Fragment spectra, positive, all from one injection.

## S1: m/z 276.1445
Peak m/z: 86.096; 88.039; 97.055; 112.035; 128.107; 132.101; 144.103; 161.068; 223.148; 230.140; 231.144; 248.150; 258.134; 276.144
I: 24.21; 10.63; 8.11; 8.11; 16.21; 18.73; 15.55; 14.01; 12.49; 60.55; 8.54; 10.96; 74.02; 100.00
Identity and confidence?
The ion is C12H22NO6+. Estimated probability 0.98. Eluted at 33 s.

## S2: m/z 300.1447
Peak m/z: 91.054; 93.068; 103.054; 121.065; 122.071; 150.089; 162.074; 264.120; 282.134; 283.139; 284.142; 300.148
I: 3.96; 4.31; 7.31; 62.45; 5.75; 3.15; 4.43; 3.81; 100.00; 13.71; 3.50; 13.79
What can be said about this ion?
Ion C14H22NO6+, likely [M+H]+ of C14H21NO6; structure open. Estimated probability 0.99. Eluted at 34 s.
Possible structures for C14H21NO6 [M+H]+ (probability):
Oc1ccc(CCNCC2(O)OCC(O)C(O)C2O)cc1 (in silico): 0.06
OCC1OC(O)(CNCCc2ccc(O)cc2)C(O)C1O (in silico): 0.05
none of these: 0.89

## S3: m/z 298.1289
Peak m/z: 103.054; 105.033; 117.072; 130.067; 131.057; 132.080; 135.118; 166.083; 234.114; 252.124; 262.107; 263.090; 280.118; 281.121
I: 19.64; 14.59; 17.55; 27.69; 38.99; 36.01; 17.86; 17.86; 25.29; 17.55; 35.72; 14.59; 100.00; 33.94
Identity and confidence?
The ion is C14H20NO6+. Estimated probability 0.98. Eluted at 127 s.

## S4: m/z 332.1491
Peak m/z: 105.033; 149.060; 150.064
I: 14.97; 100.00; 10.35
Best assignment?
Best structure, with high confidence: Diethylene glycol dibenzoate, O=C(OCCOCCOC(=O)c1ccccc1)c1ccccc1 (C18H18O5, [M+NH4]+). Class: Benzene and substituted derivatives. Estimated probability 0.97. Eluted at 147 s.
Possible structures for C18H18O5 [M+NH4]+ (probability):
Diethylene glycol dibenzoate, O=C(OCCOCCOC(=O)c1ccccc1)c1ccccc1: 0.97
none of these: 0.03

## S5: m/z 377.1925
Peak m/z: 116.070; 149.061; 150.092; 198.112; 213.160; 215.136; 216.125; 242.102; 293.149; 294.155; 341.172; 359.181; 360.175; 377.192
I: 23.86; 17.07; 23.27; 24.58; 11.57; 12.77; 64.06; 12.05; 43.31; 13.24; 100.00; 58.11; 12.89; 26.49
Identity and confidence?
Ion C16H29N2O8+, likely [M+H]+ of C16H28N2O8; structure open. Class: Carboxylic acids and derivatives. Estimated probability 0.93. Eluted at 153 s.
Possible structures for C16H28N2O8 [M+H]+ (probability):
CC(C)C(NCC(=O)C(O)C(O)C(O)CO)C(=O)N1CCCC1C(=O)O (in silico): 0.11
none of these: 0.89

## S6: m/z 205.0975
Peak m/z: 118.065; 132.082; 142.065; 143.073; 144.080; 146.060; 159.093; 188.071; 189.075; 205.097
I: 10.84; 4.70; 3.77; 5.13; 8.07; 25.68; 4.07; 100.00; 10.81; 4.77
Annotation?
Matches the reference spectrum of Tryptophan. Formula C11H12N2O2, ion [M+H]+, structure NC(Cc1c[nH]c2ccccc12)C(=O)O. Could also be O=C(O)CNCc1c[nH]c2ccccc12. Eluted at 154 s.

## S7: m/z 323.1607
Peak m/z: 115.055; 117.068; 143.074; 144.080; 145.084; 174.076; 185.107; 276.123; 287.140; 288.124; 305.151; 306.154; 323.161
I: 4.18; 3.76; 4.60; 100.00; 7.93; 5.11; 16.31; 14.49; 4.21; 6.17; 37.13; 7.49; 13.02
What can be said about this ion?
Ion C16H23N2O5+, likely [M+H]+ of C16H22N2O5; structure open. Estimated probability 0.96. Eluted at 159 s.
Possible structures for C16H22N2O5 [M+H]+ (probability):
OCC1OC(O)C(NCCc2c[nH]c3ccccc23)C(O)C1O (in silico): 0.07
NCCc1cn(C2OC(CO)C(O)C(O)C2O)c2ccccc12: 0.06
OCC1OC(NCCc2c[nH]c3ccccc23)C(O)C(O)C1O (in silico): 0.03
none of these: 0.84

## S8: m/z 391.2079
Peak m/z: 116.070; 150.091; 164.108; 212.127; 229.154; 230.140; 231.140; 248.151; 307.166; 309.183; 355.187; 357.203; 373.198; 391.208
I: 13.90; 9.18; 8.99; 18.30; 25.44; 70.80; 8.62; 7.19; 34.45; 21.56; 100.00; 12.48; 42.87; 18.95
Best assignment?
Ion C17H31N2O8+, likely [M+H]+ of C17H30N2O8; structure open. Class: Carboxylic acids and derivatives. Estimated probability 0.90. Eluted at 159 s.
Possible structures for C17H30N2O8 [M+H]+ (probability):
CC(C)CC(NCC(=O)C(O)C(O)C(O)CO)C(=O)N1CCCC1C(=O)O (in silico): 0.17
CCC(C)C(NCC(=O)C(O)C(O)C(O)CO)C(=O)N1CCCC1C(=O)O (in silico): 0.03
none of these: 0.80

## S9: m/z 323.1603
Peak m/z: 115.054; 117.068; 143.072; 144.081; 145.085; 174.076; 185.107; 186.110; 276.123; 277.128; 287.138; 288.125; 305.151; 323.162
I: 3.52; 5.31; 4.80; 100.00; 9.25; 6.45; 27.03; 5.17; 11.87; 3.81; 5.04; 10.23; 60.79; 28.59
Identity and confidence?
Ion C16H23N2O5+, likely [M+H]+ of C16H22N2O5; structure open. Estimated probability 0.95. Eluted at 161 s.
Possible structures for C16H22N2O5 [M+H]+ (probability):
OCC1OC(O)C(NCCc2c[nH]c3ccccc23)C(O)C1O (in silico): 0.07
NCCc1cn(C2OC(CO)C(O)C(O)C2O)c2ccccc12: 0.06
OCC1OC(NCCc2c[nH]c3ccccc23)C(O)C(O)C1O (in silico): 0.03
none of these: 0.84

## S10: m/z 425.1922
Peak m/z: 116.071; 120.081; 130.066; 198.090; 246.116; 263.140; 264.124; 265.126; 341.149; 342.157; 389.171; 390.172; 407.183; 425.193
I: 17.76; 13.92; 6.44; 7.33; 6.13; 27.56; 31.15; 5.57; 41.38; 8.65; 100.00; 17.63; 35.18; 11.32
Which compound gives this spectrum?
Ion C20H29N2O8+, likely [M+H]+ of C20H28N2O8; structure open. Class: Carboxylic acids and derivatives. Estimated probability 0.97. Eluted at 166 s.
Possible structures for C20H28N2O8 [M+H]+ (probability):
O=C(CNC(Cc1ccccc1)C(=O)N1CCCC1C(=O)O)C(O)C(O)C(O)CO (in silico): 0.11
O=C(O)C1CCCN1C(=O)C(Cc1ccccc1)NCC1(O)OC(CO)C(O)C1O (in silico): 0.04
none of these: 0.85

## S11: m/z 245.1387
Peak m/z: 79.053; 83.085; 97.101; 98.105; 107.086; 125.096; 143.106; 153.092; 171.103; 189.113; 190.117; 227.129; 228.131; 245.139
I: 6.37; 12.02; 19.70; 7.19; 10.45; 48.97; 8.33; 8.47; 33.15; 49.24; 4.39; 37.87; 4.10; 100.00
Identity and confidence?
The ion is C12H21O5+. Estimated probability 0.99. Eluted at 177 s.

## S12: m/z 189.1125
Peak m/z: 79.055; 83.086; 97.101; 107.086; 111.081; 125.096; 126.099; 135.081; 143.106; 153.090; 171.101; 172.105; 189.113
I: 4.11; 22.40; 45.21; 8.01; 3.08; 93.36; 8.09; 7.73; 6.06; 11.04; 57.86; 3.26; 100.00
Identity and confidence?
Azelaic acid, C9H16O4, [M+H]+, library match (level 2). SMILES O=C(O)CCCCCCCC(=O)O Lipid shorthand: FA 9:1;O2. Possibly an in-source product of S11. Eluted at 181 s.

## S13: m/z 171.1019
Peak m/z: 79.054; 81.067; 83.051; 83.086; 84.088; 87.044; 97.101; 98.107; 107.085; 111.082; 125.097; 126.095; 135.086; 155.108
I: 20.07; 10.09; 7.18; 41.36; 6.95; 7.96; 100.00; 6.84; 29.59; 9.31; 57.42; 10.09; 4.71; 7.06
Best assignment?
The ion is C9H15O3+. Estimated probability 1.00. Eluted at 182 s.
Possible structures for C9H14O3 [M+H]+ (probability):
3-butyl-3-methyloxolane-2,5-dione, CCCCC1(C)CC(=O)OC1=O: 0.06
4-butyloxane-2,6-dione, CCCCC1CC(=O)OC(=O)C1: 0.04
none of these: 0.90

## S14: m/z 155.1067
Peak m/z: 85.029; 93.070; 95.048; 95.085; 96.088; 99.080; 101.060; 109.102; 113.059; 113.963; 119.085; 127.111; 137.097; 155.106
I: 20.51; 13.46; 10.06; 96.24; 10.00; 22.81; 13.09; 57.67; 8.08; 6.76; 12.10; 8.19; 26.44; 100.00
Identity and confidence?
Ion C9H15O2+, likely [M+H]+ of C9H14O2; structure open. Estimated probability 0.91. Eluted at 195 s.
Possible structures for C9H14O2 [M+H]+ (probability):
5-pent-1-enyloxolan-2-one, CCCC=CC1CCC(=O)O1: 0.14
5-(3-methylbut-1-enyl)oxolan-2-one, CC(C)C=CC1CCC(=O)O1: 0.04
none of these: 0.82

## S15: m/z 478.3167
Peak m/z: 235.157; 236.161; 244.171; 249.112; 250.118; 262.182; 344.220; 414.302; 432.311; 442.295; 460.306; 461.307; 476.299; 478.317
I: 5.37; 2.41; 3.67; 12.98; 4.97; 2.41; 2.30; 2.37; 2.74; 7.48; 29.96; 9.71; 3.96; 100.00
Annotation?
Ion C27H44NO6+, likely [M+H]+ of C27H43NO6; structure open. Estimated probability 0.91. Eluted at 198 s.
Possible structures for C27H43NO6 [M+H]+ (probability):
Pingbeimine C, CC1CCC2N(C1)CC1C(C(O)CC3(O)C1CC1C3C(O)C(=O)C3CC(O)CCC31C)C2(C)O: 0.24
CC1CCC2N(C1)CC1CC3CC4C(C(O)C(=O)C5CC(O)CCC54C)C3(O)C(O)C1C2(C)O: 0.07
CC1CCC2N(C1)CC1C(C(O)CC3(O)C4CC(=O)C5CC(O)CCC5(C)C4CC13O)C2(C)O (in silico): 0.03
none of these: 0.66

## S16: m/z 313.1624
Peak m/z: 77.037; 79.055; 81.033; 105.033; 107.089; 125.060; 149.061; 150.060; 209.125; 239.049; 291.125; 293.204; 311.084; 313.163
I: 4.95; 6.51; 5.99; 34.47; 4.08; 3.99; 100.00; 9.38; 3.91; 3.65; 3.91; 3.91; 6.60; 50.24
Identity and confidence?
Ion C14H26NaO6+, likely [M+Na]+ of C14H26O6; structure open. This ion alone may not settle the call. Estimated probability 0.93. Eluted at 209 s.

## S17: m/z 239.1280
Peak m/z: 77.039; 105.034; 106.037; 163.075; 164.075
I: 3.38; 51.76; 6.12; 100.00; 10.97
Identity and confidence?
Ion C13H19O4+, likely [M+H]+ of C13H18O4; structure open. Class: Benzene and substituted derivatives. Estimated probability 0.97. Eluted at 210 s.
Possible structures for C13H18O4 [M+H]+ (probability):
1-(2-hydroxypropoxy)propan-2-yl benzoate, CC(O)COCC(C)OC(=O)c1ccccc1: 0.30
3-(3-hydroxypropoxy)propyl benzoate, O=C(OCCCOCCCO)c1ccccc1: 0.12
2-(2-hydroxypropoxy)propyl benzoate, CC(O)COC(C)COC(=O)c1ccccc1: 0.06
1-(1-hydroxypropan-2-yloxy)propan-2-yl benzoate, CC(CO)OCC(C)OC(=O)c1ccccc1: 0.06
2-(1-hydroxypropan-2-yloxy)propyl benzoate, CC(CO)OC(C)COC(=O)c1ccccc1: 0.03
none of these: 0.43

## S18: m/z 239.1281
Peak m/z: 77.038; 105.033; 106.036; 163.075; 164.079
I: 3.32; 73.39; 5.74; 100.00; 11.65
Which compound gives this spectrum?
Ion C13H19O4+, likely [M+H]+ of C13H18O4; structure open. Class: Benzene and substituted derivatives. Estimated probability 0.96. Eluted at 212 s.

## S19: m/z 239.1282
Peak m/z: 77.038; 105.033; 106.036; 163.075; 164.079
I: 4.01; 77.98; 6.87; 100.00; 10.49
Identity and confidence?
Ion C13H19O4+, likely [M+H]+ of C13H18O4; structure open. Class: Benzene and substituted derivatives. Estimated probability 0.97. Eluted at 213 s.

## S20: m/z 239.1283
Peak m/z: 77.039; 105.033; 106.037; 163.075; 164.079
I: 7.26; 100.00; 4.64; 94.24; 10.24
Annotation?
Ion C13H19O4+, likely [M+H]+ of C13H18O4; structure open. Class: Benzene and substituted derivatives. Estimated probability 0.99. Eluted at 214 s.
Possible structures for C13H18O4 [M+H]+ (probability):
1-(2-hydroxypropoxy)propan-2-yl benzoate, CC(O)COCC(C)OC(=O)c1ccccc1: 0.30
3-(3-hydroxypropoxy)propyl benzoate, O=C(OCCCOCCCO)c1ccccc1: 0.12
2-(2-hydroxypropoxy)propyl benzoate, CC(O)COC(C)COC(=O)c1ccccc1: 0.06
1-(1-hydroxypropan-2-yloxy)propan-2-yl benzoate, CC(CO)OCC(C)OC(=O)c1ccccc1: 0.06
2-(1-hydroxypropan-2-yloxy)propyl benzoate, CC(CO)OC(C)COC(=O)c1ccccc1: 0.03
none of these: 0.43

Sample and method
Organism or sample type: Homo sapiens
Instrument: maXis
Recent antibiotic use: <1 week
Extract: ethanol extraction
Material: stool
Data set: CMI - UVA Fecal Metabolomics 10.11.2018
Accession: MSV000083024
